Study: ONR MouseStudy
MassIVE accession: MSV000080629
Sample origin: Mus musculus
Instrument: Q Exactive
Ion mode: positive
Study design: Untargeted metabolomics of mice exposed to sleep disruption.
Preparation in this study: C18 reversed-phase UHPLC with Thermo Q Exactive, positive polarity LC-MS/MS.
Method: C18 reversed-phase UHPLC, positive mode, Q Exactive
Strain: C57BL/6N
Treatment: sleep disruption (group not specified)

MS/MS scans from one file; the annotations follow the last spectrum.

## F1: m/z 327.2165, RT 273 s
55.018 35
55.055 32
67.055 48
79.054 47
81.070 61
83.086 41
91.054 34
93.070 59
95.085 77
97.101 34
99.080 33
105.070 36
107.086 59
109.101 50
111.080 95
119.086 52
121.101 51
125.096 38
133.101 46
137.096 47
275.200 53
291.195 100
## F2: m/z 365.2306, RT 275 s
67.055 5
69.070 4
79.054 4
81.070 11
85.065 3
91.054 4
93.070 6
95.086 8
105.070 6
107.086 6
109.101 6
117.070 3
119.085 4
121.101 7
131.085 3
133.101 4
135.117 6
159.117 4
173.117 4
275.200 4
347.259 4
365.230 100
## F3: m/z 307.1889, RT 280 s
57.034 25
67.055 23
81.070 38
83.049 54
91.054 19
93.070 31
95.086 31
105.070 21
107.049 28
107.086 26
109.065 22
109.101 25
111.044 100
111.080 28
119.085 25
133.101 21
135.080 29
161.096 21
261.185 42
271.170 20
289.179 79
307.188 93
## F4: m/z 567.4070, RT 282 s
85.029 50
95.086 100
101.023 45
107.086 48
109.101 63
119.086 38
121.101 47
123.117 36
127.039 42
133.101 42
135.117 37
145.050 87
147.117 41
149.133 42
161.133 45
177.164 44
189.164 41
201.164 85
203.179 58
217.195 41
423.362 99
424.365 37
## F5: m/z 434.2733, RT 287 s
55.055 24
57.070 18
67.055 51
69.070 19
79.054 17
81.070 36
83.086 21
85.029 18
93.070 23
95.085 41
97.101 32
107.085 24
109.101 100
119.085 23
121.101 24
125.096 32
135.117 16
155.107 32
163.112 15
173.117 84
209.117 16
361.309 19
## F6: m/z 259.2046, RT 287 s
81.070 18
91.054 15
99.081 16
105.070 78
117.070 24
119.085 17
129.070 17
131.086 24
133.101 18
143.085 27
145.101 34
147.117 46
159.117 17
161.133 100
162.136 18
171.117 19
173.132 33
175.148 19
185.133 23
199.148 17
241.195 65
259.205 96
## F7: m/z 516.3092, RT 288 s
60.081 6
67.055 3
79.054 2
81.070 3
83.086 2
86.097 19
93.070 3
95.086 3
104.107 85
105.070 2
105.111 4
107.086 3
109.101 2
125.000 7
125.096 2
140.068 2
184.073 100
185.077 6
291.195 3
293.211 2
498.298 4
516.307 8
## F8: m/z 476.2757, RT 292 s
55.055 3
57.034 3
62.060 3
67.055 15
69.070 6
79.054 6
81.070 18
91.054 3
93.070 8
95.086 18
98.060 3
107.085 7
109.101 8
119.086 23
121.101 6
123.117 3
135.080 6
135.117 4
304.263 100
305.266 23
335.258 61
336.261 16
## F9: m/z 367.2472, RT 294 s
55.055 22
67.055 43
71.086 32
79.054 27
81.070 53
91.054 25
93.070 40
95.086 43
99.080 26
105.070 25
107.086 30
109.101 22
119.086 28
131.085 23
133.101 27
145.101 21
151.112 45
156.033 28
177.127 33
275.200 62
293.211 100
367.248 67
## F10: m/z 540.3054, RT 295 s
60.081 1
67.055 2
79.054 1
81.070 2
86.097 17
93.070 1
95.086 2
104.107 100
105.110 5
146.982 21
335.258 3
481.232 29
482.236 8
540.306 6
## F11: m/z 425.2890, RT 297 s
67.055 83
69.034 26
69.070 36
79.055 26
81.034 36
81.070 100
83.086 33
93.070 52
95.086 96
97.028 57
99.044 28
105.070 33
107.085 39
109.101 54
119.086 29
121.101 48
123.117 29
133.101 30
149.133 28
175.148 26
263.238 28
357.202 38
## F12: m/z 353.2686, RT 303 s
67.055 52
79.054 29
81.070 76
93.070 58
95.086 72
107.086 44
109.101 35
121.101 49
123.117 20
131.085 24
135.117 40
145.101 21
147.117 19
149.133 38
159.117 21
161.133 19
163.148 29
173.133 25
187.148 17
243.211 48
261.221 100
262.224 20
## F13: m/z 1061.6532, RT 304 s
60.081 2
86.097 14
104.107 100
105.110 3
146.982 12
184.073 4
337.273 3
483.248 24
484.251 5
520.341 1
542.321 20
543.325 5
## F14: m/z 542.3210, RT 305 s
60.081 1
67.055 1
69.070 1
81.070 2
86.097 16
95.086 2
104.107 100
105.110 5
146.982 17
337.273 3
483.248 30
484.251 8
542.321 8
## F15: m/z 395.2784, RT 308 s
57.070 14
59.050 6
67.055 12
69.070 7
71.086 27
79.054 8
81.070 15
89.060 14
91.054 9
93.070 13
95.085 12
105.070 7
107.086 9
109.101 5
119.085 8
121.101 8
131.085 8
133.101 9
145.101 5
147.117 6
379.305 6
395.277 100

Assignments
F1 (327.2165): Fragment formulas: 291.195 C18H27O3+, 95.085 C7H11+, 93.070 C7H9+, 81.070 C6H9+. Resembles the [M+H-2H2O]+ spectrum of FA 18:2;O3 (m/z 293.2111); the precursor differs by +H2O2. That gives C18H31O5+. The link is tentative.
F2 (365.2306): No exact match. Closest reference: 3-HYDROXY-4-(SUCCIN-2-YL)-CARYOLANE delta-LACTONE, CC12CCC3C(CC3(C)C)C3(C1)OC(=O)CC(C(=O)O)C3CC2 ([M+H]+ 321.2060), shifted by +44.0262 (+C2H4O). Ion C21H33O5+, neutral C21H32O5. The formula is firmer than the structure.
F3 (307.1889): Peaks explained: 289.179 C18H25O3+, 261.185 C17H25O2+, 111.044 C6H7O2+, 83.049 C5H7O+. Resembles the [M+H-2H2O]+ spectrum of FA 18:2;O3 (m/z 293.2111); the precursor differs by +O -H2. Ion formula C18H27O4+. Reads as CH2 oxidized to a carbonyl. The link is tentative.
F4 (567.4070): Fragment formulas: 423.362 C30H47O+, 203.179 C15H23+, 201.164 C15H21+, 145.050 C6H9O4+, 109.101 C8H13+, 95.086 C7H11+. The ion is C36H55O5+. Class: Prenol lipids. Estimated probability 0.97.
F5 (434.2733): Main product ions: 173.117 C9H17O3+, 109.101 C8H13+, 97.101 C7H13+, 95.085 C7H11+, 81.070 C6H9+, 67.055 C5H7+. Ion C21H40NO8+, likely [M+NH4]+ of C21H36O8; structure open. Estimated probability 0.96.
F6 (259.2046): Main product ions: 161.133 C12H17+, 105.070 C8H9+. The ion is C18H27O+. Class: Fatty Acyls. Estimated probability 1.00.
F7 (516.3092): LPC 18:4, C26H46NO7P, [M+H]+; lysophosphatidylcholine by its class-specific fragments.
F8 (476.2757): Fragments are those of a lysophosphatidylethanolamine. Mass fits LPE 18:3, C23H42NO7P, as [M+H]+.
F9 (367.2472): Fragments: 293.211 C18H29O3+, 275.200 C18H27O2+, 151.112 C10H15O+, 81.070 C6H9+. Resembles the [M+H-H2O]+ spectrum of FA 18:2;O3 (m/z 311.2217); the precursor differs by +C3H4O. That gives C21H35O5+. The formula is firmer than the structure.
F10 (540.3054): Fragment formulas: 481.232 C23H39NaO7P+, 146.982 C2H5NaO4P+, 104.107 C5H14NO+. The ion is C26H48NNaO7P+. Class: Glycerophospholipids. Estimated probability 0.99.
F11 (425.2890): The ion is C24H41O6+.
F12 (353.2686): Assigned ions: 261.221 C18H29O+, 81.070 C6H9+. The ion is C21H37O4+. Class: Fatty Acyls. Estimated probability 1.00.
F13 (1061.6532): Assigned ions: 146.982 C2H5NaO4P+, 104.107 C5H14NO+, 86.097 C5H12N+. The ion is C52H100N2NaO14P2+. Class: Glycerophospholipids. Estimated probability 0.91.
F14 (542.3210): Main product ions: 483.248 C23H41NaO7P+, 146.982 C2H5NaO4P+, 104.107 C5H14NO+, 86.097 C5H12N+. The ion is C26H50NNaO7P+. Class: Glycerophospholipids. Estimated probability 0.97.
F15 (395.2784): Main product ions: 95.085 C7H11+, 93.070 C7H9+, 81.070 C6H9+, 71.086 C5H11+, 67.055 C5H7+, 57.070 C4H9+. Best ion formula, uncertain: C23H39O5+. Estimated probability 0.54.
